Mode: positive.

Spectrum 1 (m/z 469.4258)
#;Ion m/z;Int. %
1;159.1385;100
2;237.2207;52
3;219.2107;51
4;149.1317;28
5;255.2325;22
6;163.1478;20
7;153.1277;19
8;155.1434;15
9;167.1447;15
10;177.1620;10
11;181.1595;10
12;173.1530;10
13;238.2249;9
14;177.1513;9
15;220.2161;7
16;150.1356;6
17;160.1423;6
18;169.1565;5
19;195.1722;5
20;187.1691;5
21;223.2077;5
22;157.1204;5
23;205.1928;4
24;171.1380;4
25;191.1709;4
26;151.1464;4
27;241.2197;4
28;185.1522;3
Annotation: Likely formula C29H56O4 ([M+H]+, ion C29H57O4+). Estimated probability 0.99. Elutes at 7.4 min.
Peak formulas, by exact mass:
149.1317 = C11H17+
153.1277 = C10H17O+
155.1434 = C10H19O+
159.1385 = C9H19O2+
163.1478 = C12H19+
173.1530 = C10H21O2+
181.1595 = C12H21O+
187.1691 = C11H23O2+
219.2107 = C16H27+
237.2207 = C16H29O+
255.2325 = C16H31O2+
Candidates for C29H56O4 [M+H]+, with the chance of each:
9-nonanoyloxyicosanoic acid, CCCCCCCCCCCC(CCCCCCCC(=O)O)OC(=O)CCCCCCCC: 5%
CCCCCCCCCCCCCCCCCC(CC(=O)O)OC(=O)CCCCCCCC (in silico): 5%
CCCCCCCCCCCCCCCCCCC(OC(=O)CCCCCCCC)C(=O)O (in silico): 4%
none of these: 86%

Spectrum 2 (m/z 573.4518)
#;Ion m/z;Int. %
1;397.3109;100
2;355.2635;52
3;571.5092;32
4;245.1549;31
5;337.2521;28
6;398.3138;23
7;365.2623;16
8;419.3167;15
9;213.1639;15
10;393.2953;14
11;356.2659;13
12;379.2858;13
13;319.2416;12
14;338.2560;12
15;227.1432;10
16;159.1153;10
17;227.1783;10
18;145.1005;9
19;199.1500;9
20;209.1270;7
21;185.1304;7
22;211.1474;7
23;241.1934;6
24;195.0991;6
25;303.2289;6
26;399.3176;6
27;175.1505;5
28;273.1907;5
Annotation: The ion is C36H61O5+. Estimated probability 0.95. Elutes at 7.1 min.
Peak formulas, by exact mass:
145.1005 = C11H13+
211.1474 = C16H19+
213.1639 = C16H21+
227.1432 = C16H19O+
355.2635 = C24H35O2+
397.3109 = C27H41O2+
419.3167 = C26H43O4+

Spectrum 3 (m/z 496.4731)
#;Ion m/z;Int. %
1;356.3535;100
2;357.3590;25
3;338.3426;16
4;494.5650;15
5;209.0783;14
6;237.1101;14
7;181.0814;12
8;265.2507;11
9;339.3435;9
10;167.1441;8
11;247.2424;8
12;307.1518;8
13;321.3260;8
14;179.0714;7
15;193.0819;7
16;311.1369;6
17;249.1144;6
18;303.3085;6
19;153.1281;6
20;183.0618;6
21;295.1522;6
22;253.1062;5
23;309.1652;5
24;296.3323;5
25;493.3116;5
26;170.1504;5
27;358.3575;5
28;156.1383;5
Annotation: The ion is C31H62NO3+. Estimated probability 0.93. Elutes at 7.8 min.
Peak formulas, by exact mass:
153.1281 = C10H17O+
156.1383 = C9H18NO+
247.2424 = C18H31+
338.3426 = C22H44NO+
356.3535 = C22H46NO2+

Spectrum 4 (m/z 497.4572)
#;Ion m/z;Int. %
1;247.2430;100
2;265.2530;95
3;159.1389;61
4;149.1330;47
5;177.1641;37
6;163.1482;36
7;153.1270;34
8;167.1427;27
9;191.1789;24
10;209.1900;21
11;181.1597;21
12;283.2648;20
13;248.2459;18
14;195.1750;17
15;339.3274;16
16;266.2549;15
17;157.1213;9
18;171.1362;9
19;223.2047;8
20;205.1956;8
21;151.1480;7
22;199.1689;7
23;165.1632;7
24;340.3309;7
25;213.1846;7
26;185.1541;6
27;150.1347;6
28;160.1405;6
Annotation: [M+H]+ of C31H60O4; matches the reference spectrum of CCCCCCCCCCCCCCCCCCCC(OC(=O)CCCCCCCCC)C(=O)O. Branching and double-bond position are not determined by this spectrum. Elutes at 7.9 min.
Peak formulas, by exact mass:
149.1330 = C11H17+
151.1480 = C11H19+
153.1270 = C10H17O+
157.1213 = C9H17O2+
163.1482 = C12H19+
165.1632 = C12H21+
167.1427 = C11H19O+
177.1641 = C13H21+
185.1541 = C11H21O2+
191.1789 = C14H23+
195.1750 = C13H23O+
199.1689 = C12H23O2+
205.1956 = C15H25+
209.1900 = C14H25O+
213.1846 = C13H25O2+
223.2047 = C15H27O+
265.2530 = C18H33O+

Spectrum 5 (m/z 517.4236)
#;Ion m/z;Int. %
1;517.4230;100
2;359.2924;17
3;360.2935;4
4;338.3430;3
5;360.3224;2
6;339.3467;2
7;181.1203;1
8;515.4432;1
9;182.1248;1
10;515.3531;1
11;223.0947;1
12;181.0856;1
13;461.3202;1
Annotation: Likely formula C31H58O4 ([M+Na]+, ion C31H58NaO4+). This ion alone may not settle the call. Estimated probability 0.93. Elutes at 7.5 min.
Peak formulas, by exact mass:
181.1203 = C9H18NaO2+
223.0947 = C10H16NaO4+
359.2924 = C22H40NaO2+
517.4230 = precursor

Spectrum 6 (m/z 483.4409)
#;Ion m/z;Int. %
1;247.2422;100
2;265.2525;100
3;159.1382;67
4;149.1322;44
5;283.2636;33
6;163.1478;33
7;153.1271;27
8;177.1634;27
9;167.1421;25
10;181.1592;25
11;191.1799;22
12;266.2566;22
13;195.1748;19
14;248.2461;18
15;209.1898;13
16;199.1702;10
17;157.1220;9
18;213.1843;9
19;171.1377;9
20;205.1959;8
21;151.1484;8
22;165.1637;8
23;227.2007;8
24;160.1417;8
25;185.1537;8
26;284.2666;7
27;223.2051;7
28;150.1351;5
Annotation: Likely formula C30H58O4 ([M+H]+, ion C30H59O4+). Class: Fatty Acyls. Estimated probability 1.00. Elutes at 7.6 min.
Peak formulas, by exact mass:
149.1322 = C11H17+
151.1484 = C11H19+
153.1271 = C10H17O+
157.1220 = C9H17O2+
159.1382 = C9H19O2+
163.1478 = C12H19+
165.1637 = C12H21+
167.1421 = C11H19O+
171.1377 = C10H19O2+
177.1634 = C13H21+
181.1592 = C12H21O+
185.1537 = C11H21O2+
191.1799 = C14H23+
195.1748 = C13H23O+
199.1702 = C12H23O2+
205.1959 = C15H25+
209.1898 = C14H25O+
213.1843 = C13H25O2+
223.2051 = C15H27O+
227.2007 = C14H27O2+
247.2422 = C18H31+
265.2525 = C18H33O+
283.2636 = C18H35O2+

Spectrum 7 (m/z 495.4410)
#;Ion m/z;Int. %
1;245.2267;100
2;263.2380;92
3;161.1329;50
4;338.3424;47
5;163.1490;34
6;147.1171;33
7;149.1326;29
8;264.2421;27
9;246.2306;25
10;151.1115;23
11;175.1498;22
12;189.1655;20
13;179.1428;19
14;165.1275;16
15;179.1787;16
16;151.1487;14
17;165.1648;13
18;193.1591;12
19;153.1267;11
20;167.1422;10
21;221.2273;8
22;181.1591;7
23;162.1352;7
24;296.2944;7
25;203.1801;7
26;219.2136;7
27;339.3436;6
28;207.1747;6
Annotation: The ion is C31H59O4+. Estimated probability 1.00. Elutes at 7.5 min.
Peak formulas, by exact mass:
147.1171 = C11H15+
149.1326 = C11H17+
151.1115 = C10H15O+
151.1487 = C11H19+
153.1267 = C10H17O+
161.1329 = C12H17+
163.1490 = C12H19+
165.1275 = C11H17O+
167.1422 = C11H19O+
179.1428 = C12H19O+
179.1787 = C13H23+
181.1591 = C12H21O+
193.1591 = C13H21O+
203.1801 = C15H23+
207.1747 = C14H23O+
221.2273 = C16H29+
245.2267 = C18H29+

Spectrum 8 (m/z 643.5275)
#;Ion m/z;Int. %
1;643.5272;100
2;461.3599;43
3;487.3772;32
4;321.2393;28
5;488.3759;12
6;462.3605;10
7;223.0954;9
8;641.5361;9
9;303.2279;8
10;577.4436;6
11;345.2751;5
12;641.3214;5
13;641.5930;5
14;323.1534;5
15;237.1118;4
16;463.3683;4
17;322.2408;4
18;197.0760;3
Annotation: No confident match or formula. Elutes at 7.6 min.

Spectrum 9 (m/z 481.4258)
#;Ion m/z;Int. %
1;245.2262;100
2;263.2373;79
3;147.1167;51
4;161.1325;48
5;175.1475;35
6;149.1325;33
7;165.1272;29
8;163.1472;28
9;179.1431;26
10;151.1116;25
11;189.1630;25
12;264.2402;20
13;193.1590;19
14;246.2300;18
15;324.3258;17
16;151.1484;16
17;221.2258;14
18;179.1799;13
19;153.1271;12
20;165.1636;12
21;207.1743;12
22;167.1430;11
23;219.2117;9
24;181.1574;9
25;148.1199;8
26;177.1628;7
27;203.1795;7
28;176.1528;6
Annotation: [M+H]+ of C30H56O4; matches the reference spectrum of CCCCCCCCCCCC(=O)OC(CC=CCCCCCCCC(=O)O)CCCCCC. Chain isomers are possible. Elutes at 7.3 min.
Peak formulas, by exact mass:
147.1167 = C11H15+
149.1325 = C11H17+
151.1116 = C10H15O+
151.1484 = C11H19+
153.1271 = C10H17O+
161.1325 = C12H17+
163.1472 = C12H19+
165.1272 = C11H17O+
165.1636 = C12H21+
167.1430 = C11H19O+
175.1475 = C13H19+
177.1628 = C13H21+
179.1431 = C12H19O+
179.1799 = C13H23+
189.1630 = C14H21+
193.1590 = C13H21O+
203.1795 = C15H23+
207.1743 = C14H23O+
219.2117 = C16H27+
221.2258 = C16H29+
245.2262 = C18H29+
263.2373 = C18H31O+

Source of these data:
Acquired on: maXis
Sample: material: synthetic acyl ester mixture with fatty acid C9:0; run type: standard; method: LC-MS/MS, maXis Q-ToF, positive mode
Project: Synthetic mixtures of acyl esters
Keywords: acyl esters, lipid
Repository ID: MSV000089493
